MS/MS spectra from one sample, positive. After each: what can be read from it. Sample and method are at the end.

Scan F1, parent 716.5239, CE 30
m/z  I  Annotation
71.0856  7  C5H11+
81.0699  15  C6H9+
83.0855  6  C6H11+
85.1012  6  C6H13+
86.0964  6  C5H12N+
95.0855  16  C7H11+
97.1012  4
109.1012  8  C8H13+
121.1010  3
123.1168  5  C9H15+
184.0733  65  C5H15NO4P+
306.2791  4
575.5031  100  C37H67O4+
Annotation: The ion is C39H75NO8P+. Class: Glycerophospholipids. RT = 306 s

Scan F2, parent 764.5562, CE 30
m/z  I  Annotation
71.0729  4
79.0543  6  C6H7+
81.0699  15  C6H9+
83.0855  8  C6H11+
86.0964  38  C5H12N+
93.0699  6  C7H9+
95.0855  13  C7H11+
97.0647  6  C6H9O+
97.1012  6  C7H13+
107.0854  5  C8H11+
109.1011  7  C8H13+
120.9661  17
121.1012  6  C9H13+
123.1167  3
135.1166  5  C10H15+
146.9817  87  C2H5NaO4P+
164.0082  20  C2H8NNaO4P+
184.0734  3
279.2681  17  C19H35O+
559.5078  7  C37H67O3+
581.4912  12
601.5187  6  C39H69O4+
623.5007  13
705.4827  92  C39H71NaO7P+
721.4775  8
764.5526  100  C42H80NNaO7P+ precursor
Annotation: The ion is C42H80NNaO7P+. Class: Glycerophospholipids. RT = 311 s

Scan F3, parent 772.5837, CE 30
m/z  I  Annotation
86.0964  10  C5H12N+
124.9998  4  C2H6O4P+
184.0732  100  C5H15NO4P+
772.5850  7  C43H83NO8P+ precursor
Annotation: C43H83NO8P+; most likely C43H82NO8P as [M+H]+. No structure assigned. Class: Glycerophospholipids. RT = 314 s

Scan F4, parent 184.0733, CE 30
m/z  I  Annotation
86.0964  33  C5H12N+
124.9998  22  C2H6O4P+
184.0733  100  C5H15NO4P+ precursor
Annotation: The ion is C5H15NO4P+. May be an in-source fragment. RT = 323 s

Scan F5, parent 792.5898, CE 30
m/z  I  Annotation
86.0964  10  C5H12N+
124.9997  5  C2H6O4P+
184.0732  100  C5H15NO4P+
792.5896  7  C46H83NO7P+ precursor
Annotation: [M+H]+ of PC O-38:6, C46H82NO7P. RT = 308 s

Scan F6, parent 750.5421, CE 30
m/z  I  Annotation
79.0543  22  C6H7+
81.0699  31  C6H9+
83.0855  8  C6H11+
91.0542  27  C7H7+
93.0699  24  C7H9+
95.0855  29  C7H11+
97.0648  8  C6H9O+
105.0699  18  C8H9+
107.0855  15  C8H11+
109.1012  11  C8H13+
117.0698  8  C9H9+
119.0855  24  C9H11+
121.1011  15  C9H13+
129.0545  10  C6H9O3+
131.0855  11  C10H11+
133.1011  16  C10H13+
135.1168  7  C10H15+
145.1012  6  C11H13+
147.1168  8  C11H15+
157.1011  6  C12H13+
203.1794  14  C15H23+
269.2263  7  C20H29+
292.2996  17  C20H38N+
361.2734  100  C23H37O3+
364.2613  9  C18H39NO4P+
387.2891  32  C25H39O3+
390.2763  45  C20H41NO4P+
609.5234  9  C41H69O3+
Annotation: [M+H]+ of PE O-38:6, C43H76NO7P. RT = 318 s

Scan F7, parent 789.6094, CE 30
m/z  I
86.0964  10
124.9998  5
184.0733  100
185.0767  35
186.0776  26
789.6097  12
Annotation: Not annotated. RT = 327 s

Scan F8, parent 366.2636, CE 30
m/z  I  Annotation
71.0856  5  C5H11+
88.1121  100  C5H14N+
Annotation: Ion formula probably C21H36NO4+. RT = 309 s

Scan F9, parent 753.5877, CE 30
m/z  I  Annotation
71.0730  4
86.0964  34  C5H12N+
146.9816  35  C2H5NaO4P+
530.5286  5  C36H68NO+
570.5215  100  C36H69NNaO2+
694.5140  83  C38H74NNaO6P+
753.5873  61  C41H83N2NaO6P+ precursor
Annotation: [M+Na]+ of SM 36:1;O2, C41H83N2O6P. RT = 313 s

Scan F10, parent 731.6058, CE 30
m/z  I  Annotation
86.0964  8  C5H12N+
124.9997  4
184.0732  100  C5H15NO4P+
Annotation: The ion is C41H84N2O6P+. RT = 315 s

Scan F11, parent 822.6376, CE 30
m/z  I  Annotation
86.0965  8  C5H12N+
124.9999  4  C2H6O4P+
184.0734  100  C5H15NO4P+
822.6378  8  C48H89NO7P+ precursor
Annotation: C48H89NO7P+; most likely C48H88NO7P as [M+H]+. No structure assigned. Class: Glycerophospholipids. RT = 341 s

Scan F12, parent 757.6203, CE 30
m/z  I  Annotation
86.0964  12  C5H12N+
124.9998  4  C2H6O4P+
146.9816  13
184.0732  100  C5H15NO4P+
552.5058  3
574.4880  4
698.4802  6
Annotation: [M+H]+ of SM 38:2;O2, C43H85N2O6P. RT = 320 s

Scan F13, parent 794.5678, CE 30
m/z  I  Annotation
81.0699  6  C6H9+
83.0855  4
86.0964  9  C5H12N+
91.0542  4
93.0698  4
95.0855  6  C7H11+
119.0854  3
121.1012  3
124.9999  4  C2H6O4P+
184.0733  100  C5H15NO4P+
653.5497  58  C43H73O4+
Annotation: The ion is C45H81NO8P+. Class: Glycerophospholipids. RT = 329 s

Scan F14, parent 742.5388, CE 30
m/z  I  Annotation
86.0964  9  C5H12N+
124.9998  4  C2H6O4P+
184.0732  100  C5H15NO4P+
601.5186  6  C39H69O4+
Annotation: The ion is C41H77NO8P+. Class: Glycerophospholipids. RT = 311 s

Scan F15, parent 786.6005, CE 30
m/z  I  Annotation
86.0964  8  C5H12N+
124.9998  4
184.0732  100  C5H15NO4P+
786.6002  9  C44H85NO8P+ precursor
Annotation: The ion is C44H85NO8P+. RT = 327 s

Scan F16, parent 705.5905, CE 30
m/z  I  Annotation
86.0964  8  C5H12N+
124.9998  4  C2H6O4P+
184.0733  100  C5H15NO4P+
Annotation: The ion is C39H82N2O6P+. RT = 290 s

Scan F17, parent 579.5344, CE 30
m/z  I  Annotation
71.0856  16  C5H11+
81.0699  11  C6H9+
83.0855  8  C6H11+
85.1012  14  C6H13+
95.0855  18  C7H11+
97.1012  8  C7H13+
99.1167  1  C7H15+
109.1012  10  C8H13+
111.1169  2  C8H15+
123.1168  5  C9H15+
125.1323  1
137.1323  2  C10H17+
144.8761  1
151.1483  1  C11H19+
235.2429  1  C17H31+
253.2522  9  C17H33O+
579.5341  100  C37H71O4+ precursor
Annotation: The ion is C37H71O4+. Class: Glycerolipids. RT = 326 s

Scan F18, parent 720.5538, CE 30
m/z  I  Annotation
86.0964  8  C5H12N+
124.9998  4  C2H6O4P+
184.0733  100  C5H15NO4P+
720.5538  7  C39H79NO8P+ precursor
Annotation: The ion is C39H79NO8P+. Class: Glycerophospholipids. RT = 300 s

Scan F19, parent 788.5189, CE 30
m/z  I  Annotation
71.0856  7  C5H11+
79.0542  14  C6H7+
81.0698  26  C6H9+
83.0855  15  C6H11+
86.0963  41  C5H12N+
91.0542  10  C7H7+
93.0698  12  C7H9+
95.0855  28  C7H11+
97.1012  11  C7H13+
105.0699  7  C8H9+
107.0855  9  C8H11+
109.1010  15  C8H13+
120.9660  68
121.1010  11  C9H13+
135.1168  9  C10H15+
146.9816  81  C2H5NaO4P+
164.0081  73  C2H8NNaO4P+
184.0732  45
185.0768  18
186.0776  20
279.2683  14  C19H35O+
339.2888  14  C21H39O3+
603.5340  75  C39H71O4+
605.4894  26
625.5176  15
647.5000  100  C41H68NaO4+
729.4821  90  C41H71NaO7P+
745.4771  41  C41H71NaO8P+
Annotation: The ion is C43H76NNaO8P+. Class: Glycerophospholipids. This ion alone may not settle the call. RT = 303 s

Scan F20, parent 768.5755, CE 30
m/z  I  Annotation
71.0856  9  C5H11+
79.0543  4
81.0699  11  C6H9+
83.0855  6  C6H11+
85.1012  8  C6H13+
91.0542  6  C7H7+
93.0700  4
95.0855  13  C7H11+
97.1012  4  C7H13+
105.0698  4
109.1011  7  C8H13+
119.0855  4
123.1168  3
133.1012  3
184.0732  24  C5H15NO4P+
327.2895  3
579.5341  63  C37H71O4+
627.5340  100
Annotation: Level 4: C40H83NO10P+. RT = 328 s

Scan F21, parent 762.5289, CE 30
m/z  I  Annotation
81.0699  4
83.0856  4
86.0965  13  C5H12N+
87.0997  5
95.0855  5  C7H11+
124.9998  6  C2H6O4P+
184.0734  100  C5H15NO4P+
185.0768  45
186.0778  48
187.0812  11
577.5188  34  C37H69O4+
Annotation: [M+H]+ of PS 34:1, C40H76NO10P. RT = 295 s

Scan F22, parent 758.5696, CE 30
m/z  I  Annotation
86.0964  10  C5H12N+
124.9998  5  C2H6O4P+
184.0733  100  C5H15NO4P+
758.5688  6  C42H81NO8P+ precursor
Annotation: [M+H]+ of PC 34:2, C42H80NO8P. RT = 295 s

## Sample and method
Sample origin: Homo sapiens
Mass spectrometer: Thermo Q Exactive HF hybrid Orbitrap
Run details: genotype: wild type; treatment: fatty acid supplementation; mass range: lowmz; method: reversed phase C18, positive mode; time: 12 days; material: iPSC-derived cardiomyocytes
Title: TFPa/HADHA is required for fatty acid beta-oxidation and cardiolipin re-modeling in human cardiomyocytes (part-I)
